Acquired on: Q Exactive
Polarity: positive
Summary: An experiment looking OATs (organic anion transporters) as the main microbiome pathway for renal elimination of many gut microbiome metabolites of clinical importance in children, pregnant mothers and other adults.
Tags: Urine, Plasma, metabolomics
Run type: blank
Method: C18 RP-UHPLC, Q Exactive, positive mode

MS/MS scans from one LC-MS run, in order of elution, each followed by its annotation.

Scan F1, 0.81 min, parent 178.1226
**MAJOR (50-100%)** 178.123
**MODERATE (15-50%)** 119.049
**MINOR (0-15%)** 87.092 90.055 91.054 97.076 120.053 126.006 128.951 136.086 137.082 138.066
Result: Assigned ions: 119.049 C8H7O+, 91.054 C7H7+. Composition C11H16NO+; not identified further.

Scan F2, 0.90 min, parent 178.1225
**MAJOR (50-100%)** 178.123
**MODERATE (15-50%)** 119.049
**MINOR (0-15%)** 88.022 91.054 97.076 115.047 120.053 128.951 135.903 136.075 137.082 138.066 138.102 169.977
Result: Peaks explained: 136.075 C8H10NO+, 119.049 C8H7O+, 91.054 C7H7+. Composition C11H16NO+; not identified further.

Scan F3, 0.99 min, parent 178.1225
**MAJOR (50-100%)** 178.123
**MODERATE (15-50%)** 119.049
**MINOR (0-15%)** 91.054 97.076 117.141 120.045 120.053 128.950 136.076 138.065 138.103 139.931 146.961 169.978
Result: Assigned ions: 119.049 C8H7O+, 91.054 C7H7+. Composition C11H16NO+; not identified further.

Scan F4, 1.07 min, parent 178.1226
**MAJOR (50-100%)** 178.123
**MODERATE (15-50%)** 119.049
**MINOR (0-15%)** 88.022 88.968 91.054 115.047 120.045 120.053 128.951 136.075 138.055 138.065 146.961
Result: Main product ions: 136.075 C8H10NO+, 119.049 C8H7O+, 91.054 C7H7+. Composition C11H16NO+; not identified further.

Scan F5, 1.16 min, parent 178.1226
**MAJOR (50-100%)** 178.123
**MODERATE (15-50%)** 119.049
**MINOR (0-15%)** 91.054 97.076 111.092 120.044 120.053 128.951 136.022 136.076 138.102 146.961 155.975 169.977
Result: Main product ions: 119.049 C8H7O+, 91.054 C7H7+. Composition C11H16NO+; not identified further.

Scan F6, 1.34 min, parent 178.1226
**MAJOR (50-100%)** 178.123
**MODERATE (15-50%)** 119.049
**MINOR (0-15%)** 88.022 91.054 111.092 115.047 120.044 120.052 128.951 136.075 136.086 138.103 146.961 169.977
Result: Peaks explained: 119.049 C8H7O+, 91.054 C7H7+. Composition C11H16NO+; not identified further.
Chance of each structure for C11H16NO [M]+: 24% (2-formylphenyl)methyl-trimethylazanium, C[N+](C)(C)Cc1ccccc1C=O | 14% trimethyl(phenacyl)azanium, C[N+](C)(C)CC(=O)c1ccccc1 | 10% (3-formylphenyl)methyl-trimethylazanium, C[N+](C)(C)Cc1cccc(C=O)c1 | 6% (4-formylphenyl)methyl-trimethylazanium, C[N+](C)(C)Cc1ccc(C=O)cc1 | 46% none of these

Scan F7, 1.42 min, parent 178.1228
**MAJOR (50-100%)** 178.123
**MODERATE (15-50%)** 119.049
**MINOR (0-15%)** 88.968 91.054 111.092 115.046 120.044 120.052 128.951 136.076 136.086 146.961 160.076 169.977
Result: Peaks explained: 136.076 C8H10NO+, 120.044 C7H6NO+, 119.049 C8H7O+, 91.054 C7H7+. Composition C11H16NO+; not identified further.
Chance of each structure for C11H16NO [M]+: 24% (2-formylphenyl)methyl-trimethylazanium, C[N+](C)(C)Cc1ccccc1C=O | 14% trimethyl(phenacyl)azanium, C[N+](C)(C)CC(=O)c1ccccc1 | 10% (3-formylphenyl)methyl-trimethylazanium, C[N+](C)(C)Cc1cccc(C=O)c1 | 6% (4-formylphenyl)methyl-trimethylazanium, C[N+](C)(C)Cc1ccc(C=O)cc1 | 46% none of these

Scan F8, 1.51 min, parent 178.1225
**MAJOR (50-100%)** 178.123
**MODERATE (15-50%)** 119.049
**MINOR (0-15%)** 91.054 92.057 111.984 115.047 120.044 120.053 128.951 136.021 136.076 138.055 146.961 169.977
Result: Composition C11H16NO+; not identified further.
Chance of each structure for C11H16NO [M]+: 24% (2-formylphenyl)methyl-trimethylazanium, C[N+](C)(C)Cc1ccccc1C=O | 14% trimethyl(phenacyl)azanium, C[N+](C)(C)CC(=O)c1ccccc1 | 10% (3-formylphenyl)methyl-trimethylazanium, C[N+](C)(C)Cc1cccc(C=O)c1 | 6% (4-formylphenyl)methyl-trimethylazanium, C[N+](C)(C)Cc1ccc(C=O)cc1 | 46% none of these

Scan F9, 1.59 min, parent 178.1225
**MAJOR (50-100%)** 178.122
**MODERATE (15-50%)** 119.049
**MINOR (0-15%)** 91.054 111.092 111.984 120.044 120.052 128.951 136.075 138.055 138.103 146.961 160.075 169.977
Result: Fragment formulas: 119.049 C8H7O+, 91.054 C7H7+. Composition C11H16NO+; not identified further.

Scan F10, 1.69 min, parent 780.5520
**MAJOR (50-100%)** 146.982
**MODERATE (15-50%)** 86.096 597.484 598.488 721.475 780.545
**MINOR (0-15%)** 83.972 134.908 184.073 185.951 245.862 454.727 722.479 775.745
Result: Peaks explained: 721.475 C39H71NaO8P+, 146.982 C2H5NaO4P+, 86.096 C5H12N+. Likely formula C42H80NO8P ([M+Na]+, ion C42H80NNaO8P+). Likely class: Glycerophospholipids.

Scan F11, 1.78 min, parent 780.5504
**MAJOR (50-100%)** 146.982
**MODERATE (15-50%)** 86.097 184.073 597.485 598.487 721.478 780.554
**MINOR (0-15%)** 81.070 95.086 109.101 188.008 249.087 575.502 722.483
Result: Peaks explained: 721.478 C39H71NaO8P+, 146.982 C2H5NaO4P+, 95.086 C7H11+, 86.097 C5H12N+. Likely formula C42H80NO8P ([M+Na]+, ion C42H80NNaO8P+). Likely class: Glycerophospholipids.

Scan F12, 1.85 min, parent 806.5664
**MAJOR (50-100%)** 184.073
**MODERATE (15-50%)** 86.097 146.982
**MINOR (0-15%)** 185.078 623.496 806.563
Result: Assigned ions: 184.073 C5H15NO4P+, 86.097 C5H12N+. [M+H]+ of PC 38:6, C46H80NO8P.

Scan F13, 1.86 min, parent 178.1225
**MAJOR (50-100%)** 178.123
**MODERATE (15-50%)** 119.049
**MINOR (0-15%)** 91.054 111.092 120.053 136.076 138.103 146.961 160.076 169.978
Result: Fragment formulas: 136.076 C8H10NO+, 119.049 C8H7O+, 91.054 C7H7+. Composition C11H16NO+; not identified further.
Chance of each structure for C11H16NO [M]+: 24% (2-formylphenyl)methyl-trimethylazanium, C[N+](C)(C)Cc1ccccc1C=O | 14% trimethyl(phenacyl)azanium, C[N+](C)(C)CC(=O)c1ccccc1 | 10% (3-formylphenyl)methyl-trimethylazanium, C[N+](C)(C)Cc1cccc(C=O)c1 | 6% (4-formylphenyl)methyl-trimethylazanium, C[N+](C)(C)Cc1ccc(C=O)cc1 | 46% none of these

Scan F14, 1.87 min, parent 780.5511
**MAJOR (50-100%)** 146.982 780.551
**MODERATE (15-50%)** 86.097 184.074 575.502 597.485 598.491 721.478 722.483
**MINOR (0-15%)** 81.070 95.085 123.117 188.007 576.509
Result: Peaks explained: 721.478 C39H71NaO8P+, 598.491 C33H70NNaO4P+, 146.982 C2H5NaO4P+, 95.085 C7H11+, 86.097 C5H12N+, 81.070 C6H9+. Likely formula C42H80NO8P ([M+Na]+, ion C42H80NNaO8P+). Likely class: Glycerophospholipids.

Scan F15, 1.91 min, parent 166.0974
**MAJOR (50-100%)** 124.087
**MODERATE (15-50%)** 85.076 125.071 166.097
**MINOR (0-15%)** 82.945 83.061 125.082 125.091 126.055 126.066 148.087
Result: Fragment formulas: 124.087 C6H10N3+, 85.076 C4H9N2+. Composition C8H12N3O+; not identified further.

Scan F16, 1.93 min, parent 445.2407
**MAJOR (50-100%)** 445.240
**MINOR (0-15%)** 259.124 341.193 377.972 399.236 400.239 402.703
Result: Unknown.

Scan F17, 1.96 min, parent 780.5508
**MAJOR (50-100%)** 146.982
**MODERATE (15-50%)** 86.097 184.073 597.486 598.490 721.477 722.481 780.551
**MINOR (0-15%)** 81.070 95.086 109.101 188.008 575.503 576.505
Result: Assigned ions: 721.477 C39H71NaO8P+, 188.008 C4H8NNaO4P+, 146.982 C2H5NaO4P+, 95.086 C7H11+, 86.097 C5H12N+, 81.070 C6H9+. Likely formula C42H80NO8P ([M+Na]+, ion C42H80NNaO8P+). Likely class: Glycerophospholipids.

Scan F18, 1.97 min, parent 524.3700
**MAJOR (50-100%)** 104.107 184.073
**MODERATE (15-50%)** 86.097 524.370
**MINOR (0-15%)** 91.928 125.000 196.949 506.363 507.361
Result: Assigned ions: 184.073 C5H15NO4P+, 125.000 C2H6O4P+, 104.107 C5H14NO+, 86.097 C5H12N+. lysophosphatidylcholine; LPC 18:0; C26H54NO7P; [M+H]+.

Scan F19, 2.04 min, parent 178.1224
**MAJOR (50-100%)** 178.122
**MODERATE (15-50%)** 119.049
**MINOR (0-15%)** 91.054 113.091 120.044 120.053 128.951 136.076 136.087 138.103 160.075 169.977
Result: Fragments: 136.076 C8H10NO+, 120.044 C7H6NO+, 119.049 C8H7O+, 91.054 C7H7+. Composition C11H16NO+; not identified further.
Chance of each structure for C11H16NO [M]+: 24% (2-formylphenyl)methyl-trimethylazanium, C[N+](C)(C)Cc1ccccc1C=O | 14% trimethyl(phenacyl)azanium, C[N+](C)(C)CC(=O)c1ccccc1 | 10% (3-formylphenyl)methyl-trimethylazanium, C[N+](C)(C)Cc1cccc(C=O)c1 | 6% (4-formylphenyl)methyl-trimethylazanium, C[N+](C)(C)Cc1ccc(C=O)cc1 | 46% none of these

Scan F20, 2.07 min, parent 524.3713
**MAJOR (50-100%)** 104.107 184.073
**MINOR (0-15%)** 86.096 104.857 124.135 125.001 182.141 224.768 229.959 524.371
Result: Main product ions: 184.073 C5H15NO4P+, 104.107 C5H14NO+. Level 3: LPC 18:0 | C26H54NO7P | [M+H]+. The spectrum gives chain length, not branching or attachment site.

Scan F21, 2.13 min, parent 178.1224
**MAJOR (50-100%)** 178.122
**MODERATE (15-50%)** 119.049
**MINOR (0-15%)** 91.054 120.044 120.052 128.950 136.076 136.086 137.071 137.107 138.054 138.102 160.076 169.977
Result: Fragment formulas: 136.076 C8H10NO+, 120.044 C7H6NO+, 119.049 C8H7O+, 91.054 C7H7+. Composition C11H16NO+; not identified further.

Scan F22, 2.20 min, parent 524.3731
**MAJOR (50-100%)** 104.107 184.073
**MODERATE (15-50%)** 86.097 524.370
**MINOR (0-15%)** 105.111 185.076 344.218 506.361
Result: Fragments: 506.361 C26H53NO6P+, 184.073 C5H15NO4P+, 104.107 C5H14NO+, 86.097 C5H12N+. lysophosphatidylcholine; LPC 18:0; C26H54NO7P; [M+H]+.

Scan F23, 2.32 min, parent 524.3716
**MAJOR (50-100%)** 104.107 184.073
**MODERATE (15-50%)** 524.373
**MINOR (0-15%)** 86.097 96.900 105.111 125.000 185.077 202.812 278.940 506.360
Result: Assigned ions: 506.360 C26H53NO6P+, 184.073 C5H15NO4P+, 104.107 C5H14NO+, 86.097 C5H12N+. Fragments are those of a lysophosphatidylcholine. Mass fits LPC 18:0, C26H54NO7P, as [M+H]+.

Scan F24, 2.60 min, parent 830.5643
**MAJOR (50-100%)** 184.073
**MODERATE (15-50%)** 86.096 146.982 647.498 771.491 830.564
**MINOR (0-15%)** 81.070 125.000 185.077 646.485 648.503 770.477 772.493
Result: Assigned ions: 771.491 C43H73NaO8P+, 146.982 C2H5NaO4P+, 86.096 C5H12N+. Composition C46H82NNaO8P+; not identified further. Likely class: Glycerophospholipids.

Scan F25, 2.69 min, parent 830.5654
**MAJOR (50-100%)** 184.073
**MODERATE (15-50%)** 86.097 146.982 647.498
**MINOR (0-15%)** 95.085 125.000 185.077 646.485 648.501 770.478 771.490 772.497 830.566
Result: Peaks explained: 771.490 C43H73NaO8P+, 146.982 C2H5NaO4P+, 95.085 C7H11+, 86.097 C5H12N+. Composition C46H82NNaO8P+; not identified further. Likely class: Glycerophospholipids.

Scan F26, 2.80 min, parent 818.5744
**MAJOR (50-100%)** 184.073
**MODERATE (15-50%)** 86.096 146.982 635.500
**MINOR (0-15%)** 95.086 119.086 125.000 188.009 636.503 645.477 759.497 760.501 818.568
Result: Unassigned.

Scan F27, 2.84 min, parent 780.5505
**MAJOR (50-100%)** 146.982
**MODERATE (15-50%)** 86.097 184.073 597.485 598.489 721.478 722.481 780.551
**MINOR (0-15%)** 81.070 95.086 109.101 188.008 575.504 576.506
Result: Composition C42H80NNaO8P+; not identified further. Likely class: Glycerophospholipids.

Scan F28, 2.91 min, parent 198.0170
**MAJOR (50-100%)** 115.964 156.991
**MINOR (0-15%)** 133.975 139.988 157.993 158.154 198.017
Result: No confident match or formula.

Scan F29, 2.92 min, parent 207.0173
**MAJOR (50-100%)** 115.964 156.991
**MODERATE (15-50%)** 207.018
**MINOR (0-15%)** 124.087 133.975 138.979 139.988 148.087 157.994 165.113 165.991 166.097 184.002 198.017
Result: Unassigned.

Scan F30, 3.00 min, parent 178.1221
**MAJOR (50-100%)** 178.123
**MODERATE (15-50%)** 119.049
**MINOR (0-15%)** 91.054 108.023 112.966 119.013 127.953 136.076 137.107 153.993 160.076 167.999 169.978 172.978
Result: Main product ions: 136.076 C8H10NO+, 119.049 C8H7O+, 91.054 C7H7+. Composition C11H16NO+; not identified further.

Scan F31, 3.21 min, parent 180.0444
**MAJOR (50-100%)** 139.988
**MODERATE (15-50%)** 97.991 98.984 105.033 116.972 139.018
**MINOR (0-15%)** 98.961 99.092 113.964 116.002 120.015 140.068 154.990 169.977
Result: Not annotated.

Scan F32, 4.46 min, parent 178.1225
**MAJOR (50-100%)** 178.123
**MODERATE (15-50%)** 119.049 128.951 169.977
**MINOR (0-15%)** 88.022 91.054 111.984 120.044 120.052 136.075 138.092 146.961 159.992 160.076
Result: Assigned ions: 119.049 C8H7O+, 91.054 C7H7+. Composition C11H16NO+; not identified further.
Chance of each structure for C11H16NO [M]+: 24% (2-formylphenyl)methyl-trimethylazanium, C[N+](C)(C)Cc1ccccc1C=O | 14% trimethyl(phenacyl)azanium, C[N+](C)(C)CC(=O)c1ccccc1 | 10% (3-formylphenyl)methyl-trimethylazanium, C[N+](C)(C)Cc1cccc(C=O)c1 | 6% (4-formylphenyl)methyl-trimethylazanium, C[N+](C)(C)Cc1ccc(C=O)cc1 | 46% none of these

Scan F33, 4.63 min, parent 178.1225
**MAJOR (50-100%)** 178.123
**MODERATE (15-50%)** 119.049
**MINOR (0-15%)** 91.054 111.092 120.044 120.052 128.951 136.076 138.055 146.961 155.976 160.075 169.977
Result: Main product ions: 136.076 C8H10NO+, 120.044 C7H6NO+, 119.049 C8H7O+, 91.054 C7H7+. Composition C11H16NO+; not identified further.
Chance of each structure for C11H16NO [M]+: 24% (2-formylphenyl)methyl-trimethylazanium, C[N+](C)(C)Cc1ccccc1C=O | 14% trimethyl(phenacyl)azanium, C[N+](C)(C)CC(=O)c1ccccc1 | 10% (3-formylphenyl)methyl-trimethylazanium, C[N+](C)(C)Cc1cccc(C=O)c1 | 6% (4-formylphenyl)methyl-trimethylazanium, C[N+](C)(C)Cc1ccc(C=O)cc1 | 46% none of these
